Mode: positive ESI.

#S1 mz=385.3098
MID (10–50 %): 145.101 [C11H13+], 159.117 [C12H15+], 183.117 [C14H15+], 185.133 [C14H17+], 187.149 [C14H19+ (C12H22O2 lost)], 197.133 [C15H17+ (C11H24O2 lost)], 199.149 [C15H19+ (C11H22O2 lost)], 201.164 [C15H21+ (C11H20O2 lost)], 213.164 [C16H21+ (C10H20O2 lost)], 227.180 [C17H23+ (C9H18O2 lost)], 241.195 [C18H25+ (C8H16O2 lost)], 251.180, 253.195 [C19H25+ (C7H16O2 lost)], 255.211 [C19H27+ (C7H14O2 lost)], 279.211, 350.293, 368.304 | HIGH (> 50 %): 113.096 [C7H13O+], 239.180 [C18H23+ (C8H18O2 lost)], 295.243 [C22H31+ (C4H10O2 lost)], 349.289 [C26H37+ (2 H2O lost)], 367.300 [C26H39O+ (H2O lost)]
Best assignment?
Composition C26H41O2+; not identified further. Class: Steroids and steroid derivatives. Retention 1319 s.

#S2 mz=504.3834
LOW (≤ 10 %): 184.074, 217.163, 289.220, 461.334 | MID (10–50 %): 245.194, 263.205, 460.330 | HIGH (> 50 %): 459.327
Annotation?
Unknown. Retention 1325 s.

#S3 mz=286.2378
LOW (≤ 10 %): 71.086 [C5H11+], 81.070 [C6H9+], 85.101 [C6H13+], 87.100, 91.054 [C7H7+ (C9H25NO3 lost)], 95.086 [C7H11+ (C9H21NO3 lost)] | MID (10–50 %): 86.060 [C4H8NO+], 132.102 [C6H14NO2+ (C10H18O lost)] | HIGH (> 50 %): 86.097 [C5H12N+]
What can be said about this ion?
Ion C16H32NO3+, likely [M+H]+ of C16H31NO3; structure open. Class: Carboxylic acids and derivatives. Retention 1329 s.
Structure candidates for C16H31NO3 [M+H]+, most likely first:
  Leu-C10:0, CCCCCCCCCC(=O)NC(CC(C)C)C(=O)O 30%
  something else 70%

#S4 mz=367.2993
MID (10–50 %): 81.070 [C6H9+], 95.086 [C7H11+], 107.086 [C8H11+], 113.096 [C7H13O+], 185.132 [C14H17+ (C12H22O lost)], 187.149 [C14H19+ (C12H20O lost)], 199.149 [C15H19+ (C11H20O lost)], 201.164 [C15H21+ (C11H18O lost)], 227.180 [C17H23+ (C9H16O lost)], 239.180 [C18H23+ (C8H16O lost)], 241.196 [C18H25+ (C8H14O lost)], 253.196 [C19H25+ (C7H14O lost)], 255.211 [C19H27+ (C7H12O lost)], 279.212 [C21H27+ (C5H12O lost)], 283.264, 293.228 [C22H29+ (C4H10O lost)], 348.109, 350.294 | HIGH (> 50 %): 213.164 [C16H21+ (C10H18O lost)], 295.242 [C22H31+ (C4H8O lost)], 349.290 [C26H37+ (H2O lost)], 367.300 [precursor]
Best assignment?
Composition C26H39O+; not identified further. Class: Steroids and steroid derivatives. Possibly an in-source product of S1. Retention 1320 s.

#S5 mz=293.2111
LOW (≤ 10 %): 79.054 [C6H7+], 81.034 [C5H5O+], 105.070 [C8H9+ (C10H20O3 lost)], 121.101 [C9H13+ (C9H16O3 lost)], 133.101 [C10H13+ (C8H16O3 lost)], 145.101 [C11H13+ (C7H16O3 lost)], 149.096 [C10H13O+ (C8H16O2 lost)], 163.112 [C11H15O+ (C7H14O2 lost)], 275.202 [C18H27O2+ (H2O lost)] | MID (10–50 %): 67.054 [C5H7+], 71.085 [C5H11+], 81.070 [C6H9+], 83.085 [C6H11+], 93.070 [C7H9+], 95.085 [C7H11+ (C11H18O3 lost)], 107.086 [C8H11+ (C10H18O3 lost)], 109.101 [C8H13+ (C10H16O3 lost)], 119.085 [C9H11+ (C9H18O3 lost)], 152.116, 277.217 | HIGH (> 50 %): 95.049 [C6H7O+ (C12H22O2 lost)], 151.112 [C10H15O+ (C8H14O2 lost)]
What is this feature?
Composition C18H29O3+; not identified further. Retention 1324 s.

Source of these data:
Acquired on: maXis
Preparation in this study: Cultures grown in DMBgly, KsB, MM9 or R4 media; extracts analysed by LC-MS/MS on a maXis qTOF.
Medium: KsB
Run type: medium control
Study: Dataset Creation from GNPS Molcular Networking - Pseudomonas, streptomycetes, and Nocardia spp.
